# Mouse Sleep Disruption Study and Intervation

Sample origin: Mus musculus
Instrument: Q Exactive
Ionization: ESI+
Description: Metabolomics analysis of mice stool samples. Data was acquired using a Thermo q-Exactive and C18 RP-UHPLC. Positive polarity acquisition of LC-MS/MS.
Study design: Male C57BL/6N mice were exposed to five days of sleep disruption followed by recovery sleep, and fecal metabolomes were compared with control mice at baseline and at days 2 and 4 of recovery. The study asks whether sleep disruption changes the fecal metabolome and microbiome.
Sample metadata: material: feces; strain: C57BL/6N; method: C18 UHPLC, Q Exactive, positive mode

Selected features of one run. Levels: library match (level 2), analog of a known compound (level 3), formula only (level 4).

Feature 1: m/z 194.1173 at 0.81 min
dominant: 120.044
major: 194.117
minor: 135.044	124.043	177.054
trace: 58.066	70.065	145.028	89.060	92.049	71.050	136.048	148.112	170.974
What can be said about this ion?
Ion C11H16NO2+, likely [M+H]+ of C11H15NO2; structure open. Class: Benzene and substituted derivatives.
Candidates for C11H15NO2 [M+H]+, with the chance of each: Butyl anthranilate, CCCCOC(=O)c1ccccc1N: 0.23; Isobutyl anthranilate, CC(C)COC(=O)c1ccccc1N: 0.07; Butyl 4-aminobenzoate, CCCCOC(=O)c1ccc(N)cc1: 0.04; not listed: 0.66
Assigned peaks: m/z 58.066 C3H8N+; m/z 120.044 C7H6NO+ (C4H10O lost); m/z 135.044 C8H7O2+ (C3H9N lost); m/z 194.117 C11H16NO2+ (precursor)

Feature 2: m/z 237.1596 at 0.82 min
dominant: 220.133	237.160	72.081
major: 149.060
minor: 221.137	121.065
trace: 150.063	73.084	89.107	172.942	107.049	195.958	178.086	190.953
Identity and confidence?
The ion is C13H21N2O2+. Class: Benzene and substituted derivatives.
Assigned peaks: m/z 72.081 C4H10N+; m/z 121.065 C8H9O+; m/z 149.060 C9H9O2+ (C4H12N2 lost); m/z 220.133 C13H18NO2+ (NH3 lost); m/z 237.160 C13H21N2O2+ (precursor)

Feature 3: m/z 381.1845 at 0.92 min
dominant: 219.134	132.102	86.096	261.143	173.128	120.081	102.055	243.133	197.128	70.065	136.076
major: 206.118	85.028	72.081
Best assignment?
Ion C15H29N2O9+, likely [M+H]+ of C15H28N2O9; structure open. Class: Carboxylic acids and derivatives.
Assigned peaks: m/z 70.065 C4H8N+; m/z 72.081 C4H10N+; m/z 85.028 C4H5O2+; m/z 86.096 C5H12N+; m/z 102.055 C4H8NO2+; m/z 120.081 C8H10N+; m/z 132.102 C6H14NO2+; m/z 136.076 C8H10NO+; m/z 173.128 C8H17N2O2+; m/z 197.128 C10H17N2O2+; m/z 206.118 C12H16NO2+; m/z 219.134 C9H19N2O4+; m/z 243.133 C11H19N2O4+; m/z 261.143 C11H21N2O5+

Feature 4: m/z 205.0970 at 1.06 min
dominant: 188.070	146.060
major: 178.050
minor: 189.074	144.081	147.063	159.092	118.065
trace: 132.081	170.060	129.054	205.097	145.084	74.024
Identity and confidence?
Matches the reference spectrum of Tryptophan. Formula C11H12N2O2, ion [M+H]+, structure NC(Cc1c[nH]c2ccccc12)C(=O)O. Could also be O=C(O)CNCc1c[nH]c2ccccc12. (Organoheterocyclic compounds / Indoles and derivatives).
Assigned peaks: m/z 74.024 C2H4NO2+; m/z 118.065 C8H8N+ (C3H5NO2 lost); m/z 132.081 C9H10N+ (C2H3NO2 lost); m/z 144.081 C10H10N+ (CH3NO2 lost); m/z 146.060 C9H8NO+ (C2H5NO lost); m/z 159.092 C10H11N2+ (CH2O2 lost); m/z 170.060 C11H8NO+ (H2O + NH3 lost); m/z 188.070 C11H10NO2+ (NH3 lost); m/z 205.097 C11H13N2O2+ (precursor)

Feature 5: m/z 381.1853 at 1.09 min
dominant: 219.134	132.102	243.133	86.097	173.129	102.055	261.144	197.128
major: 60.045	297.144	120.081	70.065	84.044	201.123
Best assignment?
Ion C15H29N2O9+, likely [M+H]+ of C15H28N2O9; structure open. Class: Carboxylic acids and derivatives.
Assigned peaks: m/z 60.045 C2H6NO+; m/z 70.065 C4H8N+; m/z 84.044 C4H6NO+; m/z 86.097 C5H12N+; m/z 102.055 C4H8NO2+; m/z 120.081 C8H10N+; m/z 132.102 C6H14NO2+; m/z 173.129 C8H17N2O2+; m/z 197.128 C10H17N2O2+; m/z 201.123 C9H17N2O3+; m/z 219.134 C9H19N2O4+; m/z 243.133 C11H19N2O4+; m/z 261.144 C11H21N2O5+; m/z 297.144 C14H21N2O5+ (CH8O4 lost)

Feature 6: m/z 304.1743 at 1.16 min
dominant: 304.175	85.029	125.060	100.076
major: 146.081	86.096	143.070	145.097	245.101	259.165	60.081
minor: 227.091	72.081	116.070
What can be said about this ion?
Lipid: CAR 7:1;O2 (C14H25NO6, [M+H]+).
Assigned peaks: m/z 60.081 C3H10N+; m/z 72.081 C4H10N+; m/z 85.029 C4H5O2+; m/z 86.096 C5H12N+; m/z 100.076 C5H10NO+; m/z 116.070 C5H10NO2+; m/z 125.060 C7H9O2+; m/z 143.070 C7H11O3+; m/z 146.081 C6H12NO3+; m/z 227.091 C11H15O5+ (C3H11NO lost); m/z 245.101 C11H17O6+ (C3H9N lost); m/z 304.175 C14H26NO6+ (precursor)

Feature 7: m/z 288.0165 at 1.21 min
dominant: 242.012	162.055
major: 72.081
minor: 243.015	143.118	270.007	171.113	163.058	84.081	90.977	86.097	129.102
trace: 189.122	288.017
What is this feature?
Ion C10H10NO7S+, likely [M+H]+ of C10H9NO7S; structure open.
Candidates for C10H9NO7S [M+H]+, with the chance of each: O=C(O)CC1C(=O)Nc2ccc(OS(=O)(=O)O)cc21 (in silico): 0.11; not listed: 0.89
Assigned peaks: m/z 162.055 C9H8NO2+; m/z 242.012 C9H8NO5S+ (CH2O2 lost); m/z 270.007 C10H8NO6S+ (H2O lost); m/z 288.017 C10H10NO7S+ (precursor)

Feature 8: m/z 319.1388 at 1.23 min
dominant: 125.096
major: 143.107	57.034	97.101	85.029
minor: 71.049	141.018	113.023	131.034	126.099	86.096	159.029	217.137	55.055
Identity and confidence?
The ion is C14H23O8+.
Assigned peaks: m/z 55.055 C4H7+; m/z 57.034 C3H5O+; m/z 71.049 C4H7O+; m/z 85.029 C4H5O2+; m/z 97.101 C7H13+; m/z 113.023 C5H5O3+; m/z 125.096 C8H13O+; m/z 131.034 C5H7O4+; m/z 141.018 C6H5O4+; m/z 143.107 C8H15O2+; m/z 159.029 C6H7O5+

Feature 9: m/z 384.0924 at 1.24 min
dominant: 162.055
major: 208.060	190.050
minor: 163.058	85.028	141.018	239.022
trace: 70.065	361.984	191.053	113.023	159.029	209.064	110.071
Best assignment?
Ion C16H18NO10+, likely [M+H]+ of C16H17NO10; structure open. Class: Organooxygen compounds.
Assigned peaks: m/z 70.065 C4H8N+; m/z 85.028 C4H5O2+; m/z 113.023 C5H5O3+; m/z 141.018 C6H5O4+; m/z 162.055 C9H8NO2+; m/z 190.050 C10H8NO3+; m/z 208.060 C10H10NO4+

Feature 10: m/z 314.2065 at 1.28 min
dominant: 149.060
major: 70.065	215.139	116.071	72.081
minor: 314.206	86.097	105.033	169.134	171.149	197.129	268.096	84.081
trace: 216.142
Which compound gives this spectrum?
Ion C15H28N3O4+, likely [M+H]+ of C15H27N3O4; structure open.
Candidates for C15H27N3O4 [M+H]+, with the chance of each: Val-Val-Pro, CC(C)C(N)C(=O)NC(C(=O)N1CCCC1C(=O)O)C(C)C: 0.19; Val-Pro-Val, CC(C)C(N)C(=O)N1CCCC1C(=O)NC(C(=O)O)C(C)C: 0.14; Pro-Val-Val, CC(C)C(NC(=O)C(NC(=O)C1CCCN1)C(C)C)C(=O)O: 0.05; not listed: 0.62
Assigned peaks: m/z 70.065 C4H8N+; m/z 72.081 C4H10N+; m/z 84.081 C5H10N+; m/z 86.097 C5H12N+; m/z 105.033 C7H5O+; m/z 116.071 C5H10NO2+; m/z 149.060 C9H9O2+; m/z 169.134 C9H17N2O+; m/z 171.149 C9H19N2O+; m/z 197.129 C10H17N2O2+; m/z 215.139 C10H19N2O3+ (C5H9NO lost); m/z 314.206 C15H28N3O4+ (precursor)

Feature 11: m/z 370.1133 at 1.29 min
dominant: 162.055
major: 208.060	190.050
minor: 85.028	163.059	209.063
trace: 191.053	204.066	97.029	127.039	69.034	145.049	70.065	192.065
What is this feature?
Ion C16H20NO9+, likely [M+H]+ of C16H19NO9; structure open. Class: Indoles and derivatives.
Candidates for C16H19NO9 [M+H]+, with the chance of each: 7-hydroxy-2-oxindole-3-acetic acid beta-glucoside, O=C(O)CC1C(=O)Nc2c(OC3OC(CO)C(O)C(O)C3O)cccc21: 0.15; not listed: 0.85
Assigned peaks: m/z 85.028 C4H5O2+; m/z 97.029 C5H5O2+; m/z 162.055 C9H8NO2+; m/z 190.050 C10H8NO3+; m/z 204.066 C11H10NO3+; m/z 208.060 C10H10NO4+

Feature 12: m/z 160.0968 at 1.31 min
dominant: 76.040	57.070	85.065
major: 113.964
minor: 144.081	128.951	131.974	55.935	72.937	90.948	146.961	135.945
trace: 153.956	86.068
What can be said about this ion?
Ion C7H14NO3+, likely [M+H]+ of C7H13NO3; structure open. Class: Carboxylic acids and derivatives.
Candidates for C7H13NO3 [M+H]+, with the chance of each: Gly-C5:0, CCCCC(=O)NCC(=O)O: 0.29; Isovalerylglycine, CC(C)CC(=O)NCC(=O)O: 0.15; 2-methylbutyrylglycine, CCC(C)C(=O)NCC(=O)O: 0.05; not listed: 0.51
Assigned peaks: m/z 57.070 C4H9+; m/z 76.040 C2H6NO2+ (C5H8O lost); m/z 85.065 C5H9O+ (C2H5NO2 lost)

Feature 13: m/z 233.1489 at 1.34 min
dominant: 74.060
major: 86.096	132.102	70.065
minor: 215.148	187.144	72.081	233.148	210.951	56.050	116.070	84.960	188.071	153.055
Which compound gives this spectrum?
The ion is C10H21N2O4+. Class: Carboxylic acids and derivatives.
Assigned peaks: m/z 56.050 C3H6N+; m/z 70.065 C4H8N+; m/z 72.081 C4H10N+; m/z 74.060 C3H8NO+; m/z 86.096 C5H12N+; m/z 116.070 C5H10NO2+; m/z 132.102 C6H14NO2+; m/z 187.144 C9H19N2O2+ (CH2O2 lost); m/z 233.148 C10H21N2O4+ (precursor)

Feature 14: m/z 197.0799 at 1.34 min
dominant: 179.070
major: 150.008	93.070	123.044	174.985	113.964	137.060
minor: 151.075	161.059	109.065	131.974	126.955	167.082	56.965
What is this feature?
The ion is C10H13O4+.
Assigned peaks: m/z 93.070 C7H9+; m/z 109.065 C7H9O+ (C3H4O3 lost); m/z 123.044 C7H7O2+ (C3H6O2 lost); m/z 137.060 C8H9O2+ (C2H4O2 lost); m/z 151.075 C9H11O2+ (CH2O2 lost); m/z 161.059 C10H9O2+ (2 H2O lost); m/z 179.070 C10H11O3+ (H2O lost)

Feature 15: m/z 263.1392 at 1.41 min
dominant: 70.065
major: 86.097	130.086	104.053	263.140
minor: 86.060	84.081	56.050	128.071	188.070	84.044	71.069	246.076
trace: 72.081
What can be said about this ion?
Prolylyphenylalanine, O=C(O)C(Cc1ccccc1)NC(=O)C1CCCN1 or a close isomer (C14H18N2O3, [M+H]+).
Candidates for C14H18N2O3 [M+H]+, with the chance of each: Prolylyphenylalanine, O=C(O)C(Cc1ccccc1)NC(=O)C1CCCN1: 0.93; not listed: 0.07
Assigned peaks: m/z 56.050 C3H6N+; m/z 70.065 C4H8N+; m/z 84.044 C4H6NO+; m/z 84.081 C5H10N+; m/z 86.060 C4H8NO+; m/z 86.097 C5H12N+; m/z 128.071 C6H10NO2+; m/z 130.086 C6H12NO2+; m/z 188.070 C11H10NO2+ (C3H9NO lost); m/z 263.140 C14H19N2O3+ (precursor)

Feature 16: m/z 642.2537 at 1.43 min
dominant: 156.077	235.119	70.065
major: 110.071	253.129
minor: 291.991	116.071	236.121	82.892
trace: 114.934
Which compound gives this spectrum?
The ion is C29H36N7O10+. Class: Polypeptides.
Assigned peaks: m/z 70.065 C4H8N+; m/z 110.071 C5H8N3+; m/z 116.071 C5H10NO2+; m/z 156.077 C6H10N3O2+

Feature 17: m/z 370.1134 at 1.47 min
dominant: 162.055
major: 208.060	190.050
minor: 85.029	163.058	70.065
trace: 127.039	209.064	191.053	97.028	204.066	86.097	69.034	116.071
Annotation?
Ion C16H20NO9+, likely [M+H]+ of C16H19NO9; structure open.
Candidates for C16H19NO9 [M+H]+, with the chance of each: 7-hydroxy-2-oxindole-3-acetic acid beta-glucoside, O=C(O)CC1C(=O)Nc2c(OC3OC(CO)C(O)C(O)C3O)cccc21: 0.15; not listed: 0.85
Assigned peaks: m/z 70.065 C4H8N+; m/z 85.029 C4H5O2+; m/z 97.028 C5H5O2+; m/z 127.039 C6H7O3+; m/z 162.055 C9H8NO2+; m/z 190.050 C10H8NO3+; m/z 204.066 C11H10NO3+; m/z 208.060 C10H10NO4+

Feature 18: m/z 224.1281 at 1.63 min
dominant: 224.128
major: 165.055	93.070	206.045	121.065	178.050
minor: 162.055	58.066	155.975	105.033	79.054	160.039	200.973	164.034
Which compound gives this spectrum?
The ion is C12H18NO3+.
Assigned peaks: m/z 58.066 C3H8N+; m/z 79.054 C6H7+; m/z 93.070 C7H9+; m/z 105.033 C7H5O+; m/z 121.065 C8H9O+; m/z 162.055 C9H8NO2+ (C3H10O lost); m/z 165.055 C9H9O3+ (C3H9N lost); m/z 224.128 C12H18NO3+ (precursor)

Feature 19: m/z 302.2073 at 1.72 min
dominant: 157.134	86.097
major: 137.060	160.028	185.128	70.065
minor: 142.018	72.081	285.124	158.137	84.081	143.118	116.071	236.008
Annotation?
Ion C14H28N3O4+, likely [M+H]+ of C14H27N3O4; structure open.
Candidates for C14H27N3O4 [M+H]+, with the chance of each: Ala-Ile-Val, CCC(C)C(NC(=O)C(C)N)C(=O)NC(C(=O)O)C(C)C: 0.10; Ala-Leu-Val, CC(C)CC(NC(=O)C(C)N)C(=O)NC(C(=O)O)C(C)C: 0.05; not listed: 0.85
Assigned peaks: m/z 70.065 C4H8N+; m/z 72.081 C4H10N+; m/z 84.081 C5H10N+; m/z 86.097 C5H12N+; m/z 116.071 C5H10NO2+; m/z 137.060 C8H9O2+; m/z 143.118 C7H15N2O+; m/z 157.134 C8H17N2O+; m/z 185.128 C9H17N2O2+

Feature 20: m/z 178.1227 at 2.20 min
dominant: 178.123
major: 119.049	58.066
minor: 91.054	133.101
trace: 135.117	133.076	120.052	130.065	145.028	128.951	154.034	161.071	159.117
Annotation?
The ion is C11H16NO+.
Candidates for C11H16NO [M]+, with the chance of each: (3-formylphenyl)methyl-trimethylazanium, C[N+](C)(C)Cc1cccc(C=O)c1: 0.08; (2-formylphenyl)methyl-trimethylazanium, C[N+](C)(C)Cc1ccccc1C=O: 0.05; not listed: 0.87
Assigned peaks: m/z 58.066 C3H8N+; m/z 91.054 C7H7+ (C4H9NO lost); m/z 119.049 C8H7O+ (C3H9N lost); m/z 130.065 C9H8N+ (C2H8O lost); m/z 133.101 C10H13+ (CH3NO lost); m/z 135.117 C10H15+ (HNCO lost); m/z 178.123 C11H16NO+ (precursor)

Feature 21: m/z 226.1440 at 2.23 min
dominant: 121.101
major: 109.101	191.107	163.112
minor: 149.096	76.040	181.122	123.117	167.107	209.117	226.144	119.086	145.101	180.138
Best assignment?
The ion is C12H20NO3+. Class: Carboxylic acids and derivatives.
Candidates for C12H19NO3 [M+H]+, with the chance of each: 2-(3,7-dimethylocta-2,6-dienoylamino)acetic acid, CC(C)=CCCC(C)=CC(=O)NCC(=O)O (in silico): 0.12; (2-amino-2-oxoethyl) 3,7-dimethylocta-2,6-dienoate, CC(C)=CCCC(C)=CC(=O)OCC(N)=O: 0.03; 2-(2-aminoacetyl)-3,7-dimethylocta-2,6-dienoic acid, CC(C)=CCCC(C)=C(C(=O)O)C(=O)CN: 0.03; not listed: 0.82
Assigned peaks: m/z 76.040 C2H6NO2+; m/z 109.101 C8H13+; m/z 119.086 C9H11+; m/z 121.101 C9H13+; m/z 123.117 C9H15+; m/z 145.101 C11H13+ (CH7NO3 lost); m/z 149.096 C10H13O+ (C2H7NO2 lost); m/z 163.112 C11H15O+ (CH5NO2 lost); m/z 167.107 C10H15O2+ (C2H5NO lost); m/z 180.138 C11H18NO+ (CH2O2 lost); m/z 181.122 C11H17O2+ (CH3NO lost); m/z 191.107 C12H15O2+ (H2O + NH3 lost); m/z 209.117 C12H17O3+ (NH3 lost); m/z 226.144 C12H20NO3+ (precursor)

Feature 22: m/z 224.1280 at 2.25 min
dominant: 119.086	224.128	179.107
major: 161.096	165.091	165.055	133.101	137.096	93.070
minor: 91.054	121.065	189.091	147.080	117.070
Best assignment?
The ion is C12H18NO3+.
Assigned peaks: m/z 91.054 C7H7+; m/z 93.070 C7H9+; m/z 117.070 C9H9+; m/z 119.086 C9H11+; m/z 121.065 C8H9O+; m/z 133.101 C10H13+ (C2H5NO3 lost); m/z 137.096 C9H13O+ (C3H5NO2 lost); m/z 147.080 C10H11O+ (C2H7NO2 lost); m/z 161.096 C11H13O+ (CH5NO2 lost); m/z 165.055 C9H9O3+ (C3H9N lost); m/z 165.091 C10H13O2+ (C2H5NO lost); m/z 179.107 C11H15O2+ (CH3NO lost); m/z 189.091 C12H13O2+ (H2O + NH3 lost); m/z 224.128 C12H18NO3+ (precursor)

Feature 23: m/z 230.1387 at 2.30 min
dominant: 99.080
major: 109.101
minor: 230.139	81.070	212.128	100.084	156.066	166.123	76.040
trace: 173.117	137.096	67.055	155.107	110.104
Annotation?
The ion is C11H20NO4+. Class: Carboxylic acids and derivatives.
Assigned peaks: m/z 76.040 C2H6NO2+; m/z 81.070 C6H9+; m/z 99.080 C6H11O+; m/z 109.101 C8H13+; m/z 156.066 C7H10NO3+ (C4H10O lost); m/z 166.123 C10H16NO+ (CH2O2 + H2O lost); m/z 173.117 C9H17O3+ (C2H3NO lost); m/z 212.128 C11H18NO3+ (H2O lost); m/z 230.139 C11H20NO4+ (precursor)

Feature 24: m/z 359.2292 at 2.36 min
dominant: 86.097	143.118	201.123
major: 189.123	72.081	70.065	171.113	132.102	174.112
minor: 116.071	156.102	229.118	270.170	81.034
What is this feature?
Ion C16H31N4O5+, likely [M+H]+ of C16H30N4O5; structure open. Class: Polypeptides.
Assigned peaks: m/z 70.065 C4H8N+; m/z 72.081 C4H10N+; m/z 81.034 C5H5O+; m/z 86.097 C5H12N+; m/z 116.071 C5H10NO2+; m/z 132.102 C6H14NO2+; m/z 143.118 C7H15N2O+; m/z 156.102 C8H14NO2+; m/z 171.113 C8H15N2O2+; m/z 174.112 C8H16NO3+; m/z 189.123 C8H17N2O3+; m/z 201.123 C9H17N2O3+; m/z 229.118 C10H17N2O4+; m/z 270.170 C14H24NO4+ (C2H7N3O lost)

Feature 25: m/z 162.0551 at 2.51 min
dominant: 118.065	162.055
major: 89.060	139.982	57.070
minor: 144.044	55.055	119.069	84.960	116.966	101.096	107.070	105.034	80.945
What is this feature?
Ion C9H8NO2+, likely [M+H]+ of C9H7NO2; structure open.
Assigned peaks: m/z 105.034 C7H5O+ (C2H3NO lost); m/z 118.065 C8H8N+ (CO2 lost); m/z 144.044 C9H6NO+ (H2O lost); m/z 162.055 C9H8NO2+ (precursor)

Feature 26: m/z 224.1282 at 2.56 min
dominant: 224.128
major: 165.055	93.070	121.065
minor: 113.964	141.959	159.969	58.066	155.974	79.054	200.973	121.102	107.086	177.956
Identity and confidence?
The ion is C12H18NO3+.
Assigned peaks: m/z 58.066 C3H8N+; m/z 79.054 C6H7+; m/z 93.070 C7H9+; m/z 107.086 C8H11+; m/z 121.065 C8H9O+; m/z 121.102 C9H13+; m/z 165.055 C9H9O3+ (C3H9N lost); m/z 224.128 C12H18NO3+ (precursor)

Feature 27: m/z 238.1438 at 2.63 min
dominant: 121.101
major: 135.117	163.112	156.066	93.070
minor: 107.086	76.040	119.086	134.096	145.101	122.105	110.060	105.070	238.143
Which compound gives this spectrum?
The ion is C13H20NO3+. Class: Carboxylic acids and derivatives.
Assigned peaks: m/z 76.040 C2H6NO2+; m/z 93.070 C7H9+; m/z 105.070 C8H9+; m/z 107.086 C8H11+; m/z 110.060 C6H8NO+; m/z 119.086 C9H11+; m/z 121.101 C9H13+; m/z 134.096 C9H12N+; m/z 135.117 C10H15+; m/z 145.101 C11H13+ (C2H7NO3 lost); m/z 156.066 C7H10NO3+ (C6H10 lost); m/z 163.112 C11H15O+ (C2H5NO2 lost); m/z 238.143 C13H20NO3+ (precursor)

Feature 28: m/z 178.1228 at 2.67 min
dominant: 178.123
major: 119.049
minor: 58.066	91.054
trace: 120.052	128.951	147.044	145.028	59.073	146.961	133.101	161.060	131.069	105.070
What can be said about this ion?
The ion is C11H16NO+. Class: Benzene and substituted derivatives.
Candidates for C11H16NO [M]+, with the chance of each: (3-formylphenyl)methyl-trimethylazanium, C[N+](C)(C)Cc1cccc(C=O)c1: 0.34; (2-formylphenyl)methyl-trimethylazanium, C[N+](C)(C)Cc1ccccc1C=O: 0.27; trimethyl(phenacyl)azanium, C[N+](C)(C)CC(=O)c1ccccc1: 0.16; (4-formylphenyl)methyl-trimethylazanium, C[N+](C)(C)Cc1ccc(C=O)cc1: 0.04; not listed: 0.19
Assigned peaks: m/z 58.066 C3H8N+; m/z 91.054 C7H7+ (C4H9NO lost); m/z 119.049 C8H7O+ (C3H9N lost); m/z 178.123 C11H16NO+ (precursor)

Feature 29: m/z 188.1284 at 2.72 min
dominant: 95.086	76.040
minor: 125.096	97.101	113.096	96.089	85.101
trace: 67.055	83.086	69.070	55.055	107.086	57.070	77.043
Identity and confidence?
Ion C9H18NO3+, likely [M+H]+ of C9H17NO3; structure open. Class: Carboxylic acids and derivatives.
Candidates for C9H17NO3 [M+H]+, with the chance of each: N-Heptanoylglycine, CCCCCCC(=O)NCC(=O)O: 0.47; 4-methylhexanoylglycine, CCC(C)CCC(=O)NCC(=O)O: 0.14; CC(C)CCCC(=O)NCC(=O)O (in silico): 0.04; not listed: 0.35
Assigned peaks: m/z 67.055 C5H7+; m/z 76.040 C2H6NO2+; m/z 85.101 C6H13+; m/z 95.086 C7H11+ (C2H7NO3 lost); m/z 97.101 C7H13+ (C2H5NO3 lost); m/z 113.096 C7H13O+ (C2H5NO2 lost); m/z 125.096 C8H13O+ (CH5NO2 lost)

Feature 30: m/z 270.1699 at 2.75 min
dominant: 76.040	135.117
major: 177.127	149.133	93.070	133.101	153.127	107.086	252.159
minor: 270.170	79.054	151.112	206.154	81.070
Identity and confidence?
Ion C14H24NO4+, likely [M+H]+ of C14H23NO4; structure open. Class: Carboxylic acids and derivatives.
Candidates for C14H23NO4 [M+H]+, with the chance of each: CCCCCC1C(=O)CCC1CC(=O)NCC(=O)O (in silico): 0.12; not listed: 0.88
Assigned peaks: m/z 76.040 C2H6NO2+; m/z 79.054 C6H7+; m/z 81.070 C6H9+; m/z 93.070 C7H9+; m/z 107.086 C8H11+; m/z 133.101 C10H13+; m/z 135.117 C10H15+; m/z 149.133 C11H17+; m/z 151.112 C10H15O+; m/z 153.127 C10H17O+; m/z 177.127 C12H17O+ (C2H7NO3 lost); m/z 206.154 C13H20NO+ (CH2O2 + H2O lost); m/z 252.159 C14H22NO3+ (H2O lost); m/z 270.170 C14H24NO4+ (precursor)
